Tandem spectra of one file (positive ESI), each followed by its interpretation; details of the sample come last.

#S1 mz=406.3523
peak_list = [(57.0706,2,"C4H9+"),(70.0658,9,"C4H8N+"),(71.0861,1),(72.0814,1),(84.0810,2,"C5H10N+"),(86.0970,3,"C5H12N+"),(88.0761,3,"C4H10NO+"),(89.0602,1),(102.0917,1),(114.0914,1),(132.1018,6,"C6H14NO2+"),(146.1173,6,"C7H16NO2+"),(190.1446,1),(212.2375,1),(238.2529,1),(256.2628,14,"C16H34NO+ (loss of C6H14O4)"),(300.2893,37,"C18H38NO2+ (loss of C4H10O3)"),(301.2918,4),(344.3151,16,"C20H42NO3+ (loss of C2H6O2)"),(345.3188,2),(388.3450,2,"C22H46NO4+ (loss of H2O)"),(406.3521,100,"precursor")]
Assignment: The ion is C22H48NO5+. Class: Organonitrogen compounds. Confidence 0.98. tR 53 s.

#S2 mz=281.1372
peak_list = [(57.0343,3),(61.0292,3),(69.0342,15,"C4H5O+"),(83.0497,5,"C5H7O+ (loss of C10H14O4)"),(85.0289,5,"C4H5O2+ (loss of C11H16O3)"),(91.0395,3),(95.0495,2),(105.0702,5,"C8H9+ (loss of C7H12O5)"),(107.0858,23,"C8H11+ (loss of C7H10O5)"),(111.0443,4),(113.0599,3),(119.0857,3),(129.0546,4),(133.0648,100,"C9H9O+ (loss of C6H12O4)"),(134.0682,5),(135.0804,32,"C9H11O+ (loss of C6H10O4)"),(136.0838,2),(147.0652,3),(149.0232,8,"C8H5O3+ (loss of C7H16O2)"),(150.0265,9)]
Assignment: The ion is C15H21O5+. Confidence 0.99. tR 56 s.

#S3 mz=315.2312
peak_list = [(67.0549,17,"C5H7+"),(69.0705,16,"C5H9+"),(79.0548,16,"C6H7+"),(81.0705,16,"C6H9+"),(85.0290,33,"C4H5O2+"),(91.0546,15,"C7H7+"),(93.0704,18,"C7H9+"),(105.0701,16,"C8H9+"),(117.0700,38,"C9H9+ (loss of C12H22O2)"),(129.0699,33,"C10H9+ (loss of C11H22O2)"),(131.0857,35,"C10H11+ (loss of C11H20O2)"),(143.0857,31,"C11H11+ (loss of C10H20O2)"),(145.1012,18,"C11H13+ (loss of C10H18O2)"),(157.1011,29,"C12H13+ (loss of C9H18O2)"),(171.1166,25,"C13H15+ (loss of C8H16O2)"),(185.0962,17,"C13H13O+ (loss of C8H18O)"),(185.1322,17,"C14H17+ (loss of C7H14O2)"),(199.1121,22,"C14H15O+ (loss of C7H16O)"),(241.1948,31,"C18H25+ (loss of C3H6O2)"),(283.2050,34,"C20H27O+ (loss of CH4O)"),(284.0622,30),(315.2317,100,"precursor")]
Assignment: The ion is C21H31O2+. Confidence 1.00. tR 59 s.

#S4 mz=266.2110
peak_list = [(57.0707,12,"C4H9+"),(81.0705,12,"C6H9+ (loss of C10H19NO2)"),(83.0863,7,"C6H11+ (loss of C10H17NO2)"),(93.0701,6,"C7H9+ (loss of C9H19NO2)"),(95.0859,13,"C7H11+ (loss of C9H17NO2)"),(103.0759,6,"C5H11O2+ (loss of C11H17N)"),(109.1017,7,"C8H13+ (loss of C8H15NO2)"),(116.1436,100),(119.0854,7,"C9H11+ (loss of C7H17NO2)"),(121.1011,7,"C9H13+ (loss of C7H15NO2)"),(123.0806,12,"C8H11O+ (loss of C8H17NO)"),(133.0650,23,"C9H9O+ (loss of C7H19NO)"),(133.1015,5,"C10H13+ (loss of C6H15NO2)"),(135.1169,5,"C10H15+ (loss of C6H13NO2)"),(149.0232,31),(161.0596,6),(165.0911,18,"C10H13O2+ (loss of C6H15N)"),(207.1015,8),(235.0964,7),(235.1330,8),(249.1853,5,"C16H25O2+ (loss of NH3)"),(266.2103,7,"precursor")]
Assignment: The ion is C16H28NO2+. Confidence 0.96. tR 62 s.

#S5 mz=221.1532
peak_list = [(57.0707,100,"C4H9+ (loss of C10H12O2)"),(58.0740,4),(59.0499,2),(91.0547,2),(98.9758,6),(105.0704,2),(116.9861,4),(119.0858,9,"C9H11+ (loss of C5H10O2)"),(137.0598,14,"C8H9O2+ (loss of C6H12)"),(137.0961,10,"C9H13O+ (loss of C5H8O)"),(147.0804,9,"C10H11O+ (loss of C4H10O)"),(151.0753,8,"C9H11O2+ (loss of C5H10)"),(161.0961,4,"C11H13O+ (loss of C3H8O)"),(164.1069,2),(165.0547,3),(165.0909,45,"C10H13O2+ (loss of C4H8)"),(166.0943,3),(175.1478,3),(179.1067,4),(221.1533,15,"precursor")]
Assignment: The ion is C14H21O2+. Confidence 1.00. tR 62 s.

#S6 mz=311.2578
peak_list = [(55.0550,15,"C4H7+"),(59.0499,18,"C3H7O+"),(67.0549,77,"C5H7+"),(69.0706,69,"C5H9+"),(71.0499,15,"C4H7O+"),(71.0861,15,"C5H11+"),(79.0549,16,"C6H7+"),(81.0705,100,"C6H9+"),(83.0861,34,"C6H11+"),(85.0653,26,"C5H9O+"),(93.0704,20,"C7H9+"),(95.0860,81,"C7H11+"),(99.0810,18,"C6H11O+"),(103.0757,29,"C5H11O2+"),(105.0702,14,"C8H9+"),(107.0857,21,"C8H11+"),(109.1015,42,"C8H13+"),(121.1014,19,"C9H13+ (loss of C10H22O3)"),(123.1169,25,"C9H15+ (loss of C10H20O3)"),(147.1165,20,"C11H15+ (loss of C8H20O3)"),(279.2316,47,"C18H31O2+ (loss of CH4O)"),(311.2589,29,"precursor")]
Assignment: The ion is C19H35O3+. Confidence 0.99. tR 69 s.

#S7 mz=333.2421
peak_list = [(59.0610,39),(67.0549,67,"C5H7+"),(69.0706,57,"C5H9+"),(71.0862,49,"C5H11+"),(81.0705,100,"C6H9+"),(91.0545,63,"C7H7+"),(93.0704,72,"C7H9+"),(95.0858,71,"C7H11+"),(101.0601,52,"C5H9O2+"),(105.0703,81,"C8H9+"),(107.0861,49,"C8H11+"),(117.0704,40,"C9H9+"),(119.0858,73,"C9H11+"),(133.1009,41,"C10H13+"),(143.0857,44,"C11H11+ (loss of C10H22O3)"),(147.0799,38,"C10H11O+ (loss of C11H22O2)"),(189.1635,41,"C14H21+ (loss of C7H12O3)"),(256.2642,63),(283.2070,44,"C20H27O+ (loss of CH6O2)"),(301.2162,69,"C20H29O2+ (loss of CH4O)"),(315.2319,59,"C21H31O2+ (loss of H2O)"),(333.2422,85,"precursor")]
Assignment: The ion is C21H33O3+. Confidence 1.00. tR 71 s.

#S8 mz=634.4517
peak_list = [(57.0707,11,"C4H9+"),(59.0612,54),(71.0862,44,"C5H11+"),(74.0970,8),(85.1016,19,"C6H13+"),(86.0969,9),(87.0445,19,"C4H7O2+"),(88.1126,36),(89.0602,100,"C4H9O2+"),(104.1074,17),(121.0648,25,"C8H9O+"),(133.0860,48,"C6H13O3+"),(147.0807,9,"C10H11O+"),(149.0965,8,"C10H13O+"),(165.0911,11,"C10H13O2+"),(177.1119,16,"C8H17O4+"),(184.0730,20),(247.2052,18,"C17H27O+"),(291.2317,20,"C19H31O2+"),(617.4241,48,"C33H61O10+ (loss of NH3)"),(618.4277,12),(634.4498,53,"precursor")]
Assignment: The ion is C33H64NO10+. Class: Phenol ethers. Confidence 1.00. tR 77 s.

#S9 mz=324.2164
peak_list = [(57.0706,6,"C4H9+"),(59.0611,3),(67.0550,5,"C5H7+"),(69.0706,6,"C5H9+"),(79.0548,3),(81.0705,7,"C6H9+"),(83.0862,3),(91.0547,5,"C7H7+"),(93.0704,4,"C7H9+"),(95.0860,9,"C7H11+"),(105.0703,2),(107.0859,5,"C8H11+"),(109.1016,5,"C8H13+"),(117.0698,2),(121.1013,2),(129.0702,3),(133.0652,5,"C9H9O+ (loss of C9H21NO3)"),(149.0233,100,"C8H5O3+ (loss of C10H25NO)"),(150.0264,4),(169.1015,2),(205.0860,11),(307.2639,5)]
Assignment: Ion C18H30NO4+, likely [M+NH4]+ of C18H26O4; structure open. Class: Benzene and substituted derivatives. Confidence 0.94. tR 78 s.

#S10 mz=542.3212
peak_list = [(59.0612,25),(67.0548,3),(69.0706,2),(71.0737,2),(74.0971,3),(81.0704,4,"C6H9+"),(86.0970,19,"C5H12N+"),(89.0603,8),(95.0862,4,"C7H11+"),(104.1074,100,"C5H14NO+"),(105.1105,3),(133.0858,3),(146.9818,23,"C2H5NaO4P+"),(147.0807,2),(337.2733,6),(483.2481,48,"C23H41NaO7P+ (loss of C3H9N)"),(484.2519,8),(542.3216,61,"precursor")]
Assignment: Ion C26H50NNaO7P+, likely [M+Na]+ of C26H50NO7P; structure open. Class: Glycerophospholipids. Confidence 0.96. tR 80 s.

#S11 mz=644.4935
peak_list = [(59.0611,6),(87.0447,7,"C4H7O2+"),(89.0602,100,"C4H9O2+"),(90.0636,3),(133.0860,49,"C6H13O3+"),(177.1119,14,"C8H17O4+"),(221.1382,4),(459.2797,44,"C20H43O11+ (loss of C12H27N)"),(460.2828,6),(644.4932,23,"precursor")]
Assignment: Ion C32H70NO11+, likely [M+NH4]+ of C32H66O11; structure open. Class: Organooxygen compounds. Confidence 0.90. tR 82 s.
Candidates for C32H66O11 [M+NH4]+, with the chance of each: CCCCCCCCCCCCOCCOCCOCCOCCOCCOCCOCCOCCOCCOCCO, p=37%; CC(C)CC(C)CC(CC(C)C)OCCOCCOCCOCCOCCOCCOCCOCCOCCOCCO, p=6%; CCCCCCCCCCC(C)OCCOCCOCCOCCOCCOCCOCCOCCOCCOCCO (in silico), p=4%; something else, p=53%

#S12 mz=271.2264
peak_list = [(55.0551,4,"C4H7+"),(57.0343,18,"C3H5O+"),(57.0707,42,"C4H9+"),(58.0740,1),(67.0549,9,"C5H7+"),(69.0706,10,"C5H9+"),(71.0862,43,"C5H11+"),(72.0897,2),(81.0705,17,"C6H9+ (loss of C10H22O3)"),(83.0861,10,"C6H11+ (loss of C10H20O3)"),(85.0653,3,"C5H9O+ (loss of C11H22O2)"),(85.1018,19,"C6H13+ (loss of C10H18O3)"),(89.0602,5),(95.0860,32,"C7H11+ (loss of C9H20O3)"),(97.1016,12,"C7H13+ (loss of C9H18O3)"),(103.0758,4,"C5H11O2+ (loss of C11H20O)"),(109.1015,17,"C8H13+ (loss of C8H18O3)"),(117.0915,2,"C6H13O2+ (loss of C10H18O)"),(123.1171,7,"C9H15+ (loss of C7H16O3)"),(197.1902,7,"C13H25O+ (loss of C3H6O2)"),(215.2002,10,"C13H27O2+ (loss of C3H4O)"),(271.2267,100,"precursor")]
Assignment: The ion is C16H31O3+. Class: Glycerolipids. Possibly formed in the source. Confidence 1.00. tR 84 s.

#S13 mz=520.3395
peak_list = [(59.0611,2),(60.0815,7,"C3H10N+"),(71.0735,2),(81.0704,2),(86.0969,27,"C5H12N+"),(104.1074,78,"C5H14NO+"),(105.1107,4),(125.0000,12,"C2H6O4P+"),(146.9818,2),(184.0733,100),(185.0773,2),(460.2505,5),(502.3296,5,"C26H49NO6P+ (loss of H2O)"),(520.3393,42,"precursor")]
Assignment: Ion C26H51NO7P+, likely [M+H]+ of C26H50NO7P; structure open. Class: Glycerophospholipids. Confidence 0.97. tR 85 s.

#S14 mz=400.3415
peak_list = [(59.0612,4),(60.0816,9,"C3H10N+"),(85.0290,100,"C4H5O2+"),(86.0322,3),(144.1020,3),(296.2928,2),(341.2684,3),(400.3419,47,"precursor")]
Assignment: The ion is C23H46NO4+. Class: Fatty Acyls. Confidence 1.00. tR 85 s.

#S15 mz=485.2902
peak_list = [(85.0653,2),(88.1126,20),(91.0547,22,"C7H7+"),(105.0703,6,"C8H9+"),(111.0806,3),(133.1011,100,"C10H13+"),(134.1044,6),(147.0802,3),(149.0960,6,"C10H13O+"),(171.1014,3),(189.1119,2)]
Assignment: The ion is C29H41O6+. Class: Benzene and substituted derivatives. Confidence 0.99. tR 86 s.

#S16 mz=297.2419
peak_list = [(67.0550,50,"C5H7+"),(69.0706,37,"C5H9+"),(71.0862,45,"C5H11+"),(79.0549,19,"C6H7+"),(81.0705,68,"C6H9+"),(83.0861,32,"C6H11+"),(93.0704,23,"C7H9+"),(95.0860,68,"C7H11+"),(97.1016,41,"C7H13+"),(99.0809,35,"C6H11O+ (loss of C12H22O2)"),(107.0859,31,"C8H11+ (loss of C10H22O3)"),(109.1015,40,"C8H13+ (loss of C10H20O3)"),(121.1013,18,"C9H13+ (loss of C9H20O3)"),(123.1169,16,"C9H15+ (loss of C9H18O3)"),(125.0962,29,"C8H13O+ (loss of C10H20O2)"),(135.1169,27,"C10H15+ (loss of C8H18O3)"),(147.1167,24,"C11H15+ (loss of C7H18O3)"),(243.2103,14,"C18H27+ (loss of 3 H2O)"),(261.2213,28,"C18H29O+ (loss of 2 H2O)"),(279.2316,100,"C18H31O2+ (loss of H2O)"),(280.2357,14),(297.2421,19,"precursor")]
Assignment: The ion is C18H33O3+. Confidence 1.00. tR 87 s.

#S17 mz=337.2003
peak_list = [(57.0706,12,"C4H9+"),(67.0549,13,"C5H7+"),(69.0341,12,"C4H5O+"),(69.0705,14,"C5H9+"),(73.0290,10,"C3H5O2+"),(79.0548,21,"C6H7+"),(81.0705,35,"C6H9+"),(83.0862,9,"C6H11+"),(85.0653,24,"C5H9O+"),(93.0704,17,"C7H9+"),(95.0861,14,"C7H11+"),(97.0652,9,"C6H9O+"),(109.0651,18,"C7H9O+"),(111.0808,36,"C7H11O+"),(127.0755,16,"C7H11O2+"),(133.1013,33,"C10H13+"),(147.1167,15,"C11H15+ (loss of C8H14O5)"),(149.0960,100,"C10H13O+ (loss of C9H16O4)"),(153.0910,25,"C9H13O2+ (loss of C10H16O3)"),(171.1016,33,"C9H15O3+ (loss of C10H14O2)"),(189.1125,13,"C9H17O4+ (loss of C10H12O)"),(273.2205,9)]
Assignment: Ion C19H29O5+, likely [M+H]+ of C19H28O5; structure open. Confidence 0.92. tR 89 s.

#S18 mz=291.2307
peak_list = [(81.0705,10,"C6H9+"),(85.0653,15,"C5H9O+"),(93.0703,11,"C7H9+ (loss of C12H22O2)"),(95.0860,12,"C7H11+ (loss of C12H20O2)"),(105.0705,8,"C8H9+ (loss of C11H22O2)"),(107.0859,12,"C8H11+ (loss of C11H20O2)"),(109.1015,26,"C8H13+ (loss of C11H18O2)"),(119.0857,13,"C9H11+ (loss of C10H20O2)"),(121.1016,12,"C9H13+ (loss of C10H18O2)"),(123.1168,7,"C9H15+ (loss of C10H16O2)"),(127.1120,9,"C8H15O+ (loss of C11H16O)"),(135.1166,9,"C10H15+ (loss of C9H16O2)"),(147.1168,100,"C11H15+ (loss of C8H16O2)"),(149.1323,8,"C11H17+ (loss of C8H14O2)"),(153.1269,7,"C10H17O+ (loss of C9H14O)"),(159.1166,13,"C12H15+ (loss of C7H16O2)"),(167.1429,36,"C11H19O+ (loss of C8H12O)"),(245.2257,11,"C18H29+ (loss of CH2O2)"),(255.2106,23,"C19H27+ (loss of 2 H2O)"),(273.2209,81,"C19H29O+ (loss of H2O)"),(274.2236,11),(291.2317,60,"precursor")]
Assignment: The ion is C19H31O2+. Confidence 1.00. tR 91 s.

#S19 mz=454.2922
peak_list = [(57.0707,10,"C4H9+"),(59.0611,14),(62.0608,19,"C2H8NO+"),(69.0706,4),(71.0862,12,"C5H11+"),(81.0704,6,"C6H9+"),(83.0861,4),(85.1018,7,"C6H13+"),(86.0969,9,"C5H12N+"),(95.0861,6,"C7H11+"),(97.1017,3),(104.1074,21,"C5H14NO+"),(109.1016,3),(125.0002,4,"C2H6O4P+"),(155.0098,5,"C3H8O5P+"),(184.0733,36),(282.2793,9,"C18H36NO+ (loss of C3H9O6P)"),(313.2734,100,"C19H37O3+ (loss of C2H8NO4P)"),(314.2769,14),(393.2391,5,"C19H38O6P+ (loss of C2H7NO)"),(436.2819,14,"C21H43NO6P+ (loss of H2O)"),(454.2925,22,"precursor")]
Assignment: The ion is C21H45NO7P+. Class: Glycerophospholipids. Confidence 1.00. tR 96 s.

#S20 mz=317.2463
peak_list = [(67.0549,19,"C5H7+"),(69.0706,16,"C5H9+"),(81.0705,22,"C6H9+"),(91.0547,48,"C7H7+"),(93.0705,19,"C7H9+"),(95.0860,22,"C7H11+"),(105.0702,30,"C8H9+"),(117.0700,18,"C9H9+"),(119.0857,21,"C9H11+ (loss of C12H22O2)"),(131.0857,27,"C10H11+ (loss of C11H22O2)"),(133.1012,18,"C10H13+ (loss of C11H20O2)"),(145.1011,17,"C11H13+ (loss of C10H20O2)"),(147.1167,11,"C11H15+ (loss of C10H18O2)"),(159.1164,11,"C12H15+ (loss of C9H18O2)"),(183.1165,18),(201.1631,11,"C15H21+ (loss of C6H12O2)"),(231.0553,31),(243.2101,12,"C18H27+ (loss of C3H6O2)"),(267.2106,22,"C20H27+ (loss of CH6O2)"),(285.2210,29,"C20H29O+ (loss of CH4O)"),(289.0608,31),(317.2473,100,"precursor")]
Assignment: The ion is C21H33O2+. Confidence 1.00. tR 99 s.

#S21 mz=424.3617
peak_list = [(57.0706,12,"C4H9+"),(59.0610,4),(67.0548,3),(71.0862,15,"C5H11+"),(74.0969,3),(81.0704,3),(83.0862,4),(85.1018,12,"C6H13+"),(88.1126,66),(89.0603,100),(90.0637,3),(91.9296,2),(95.0858,3),(115.0558,3),(121.1020,3),(133.0859,56),(175.1491,2),(177.1118,9),(239.1486,66,"C10H23O6+ (loss of C12H27N)"),(240.1531,4),(407.3363,39,"C22H47O6+ (loss of NH3)"),(408.3391,4)]
Assignment: The ion is C22H50NO6+. Class: Organooxygen compounds. Confidence 0.98. tR 102 s.

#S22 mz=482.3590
peak_list = [(60.0816,6,"C3H10N+"),(86.0970,18,"C5H12N+"),(89.0602,5),(104.1074,100,"C5H14NO+"),(105.1106,3),(124.9999,11,"C2H6O4P+"),(133.0858,2),(184.0732,18),(283.1749,3),(482.3601,32,"precursor")]
Assignment: [M+H]+ of LPC O-16:0, C24H52NO6P; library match, given at the level the spectrum supports. (ether lysophosphatidylcholine). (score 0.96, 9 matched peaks). tR 102 s.

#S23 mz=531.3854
peak_list = [(81.0706,1,"C6H9+"),(85.0654,1,"C5H9O+"),(86.0971,1),(91.0548,2,"C7H7+"),(104.1073,4),(111.0809,1,"C7H11O+"),(119.0857,9,"C9H11+"),(120.0895,1),(127.0759,1,"C7H11O2+"),(133.0649,1,"C9H9O+"),(133.1012,11,"C10H13+"),(134.1048,2),(146.9823,1),(147.0809,1,"C10H11O+"),(149.0961,3,"C10H13O+"),(153.0914,1,"C9H13O2+"),(171.1010,2,"C9H15O3+"),(189.1120,2,"C9H17O4+"),(337.2000,1),(349.1837,1,"C14H30NaO8+ (loss of C13H26)"),(473.2640,2),(531.3865,100,"precursor")]
Assignment: Ion C27H56NaO8+, likely [M+Na]+ of C27H56O8; structure open. Class: Organooxygen compounds. This ion alone may not settle the call. Confidence 0.92. tR 103 s.

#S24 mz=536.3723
peak_list = [(59.0611,5),(60.0815,6,"C3H10N+"),(67.0549,2,"C5H7+"),(86.0969,33,"C5H12N+"),(95.0859,5,"C7H11+"),(104.1074,31,"C5H14NO+"),(139.0155,29,"C3H8O4P+"),(184.0731,18),(198.0888,100,"C6H17NO4P+"),(536.3715,44,"precursor")]
Assignment: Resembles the [M]+ spectrum of LPC 18:1 (m/z 522.3554); the precursor differs by +CH2. (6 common, 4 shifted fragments) Ion formula C27H55NO7P+. Most simply one more CH2 (methylated form or homolog), position undetermined. The link is tentative. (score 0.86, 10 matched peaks). tR 104 s.

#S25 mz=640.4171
peak_list = [(57.0706,3),(59.0612,4),(60.0814,3),(83.0497,7,"C5H7O+"),(86.0970,17,"C5H12N+"),(104.1074,3),(125.0000,7,"C2H6O4P+"),(147.1168,3),(148.1197,2),(175.0153,4),(184.0733,100),(185.0770,3),(331.1292,4),(337.0233,3),(338.0270,3),(339.0289,3),(433.1527,3),(527.1851,4),(583.2511,7),(584.2490,3),(608.3921,24,"C30H59NO9P+ (loss of CH4O)"),(609.3912,4)]
Assignment: Ion C31H63NO10P+, likely [M+H]+ of C31H62NO10P; structure open. Class: Glycerophospholipids. Confidence 0.96. tR 111 s.
Candidates for C31H62NO10P [M+H]+, with the chance of each: CCCCCCCCCCCCCCCC(=O)OCC(COP(=O)([O-])OCC[N+](C)(C)C)OC(=O)CCCC(OC)OC, p=20%; COC(=O)CCCCCCCCCCCCCCCOCC(COP(=O)([O-])OCC[N+](C)(C)C)OCCCCC(=O)OC, p=4%; something else, p=76%

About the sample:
Source: Homo sapiens
Extract: chloroform/methanol (2:1)
Material: plasma
Project: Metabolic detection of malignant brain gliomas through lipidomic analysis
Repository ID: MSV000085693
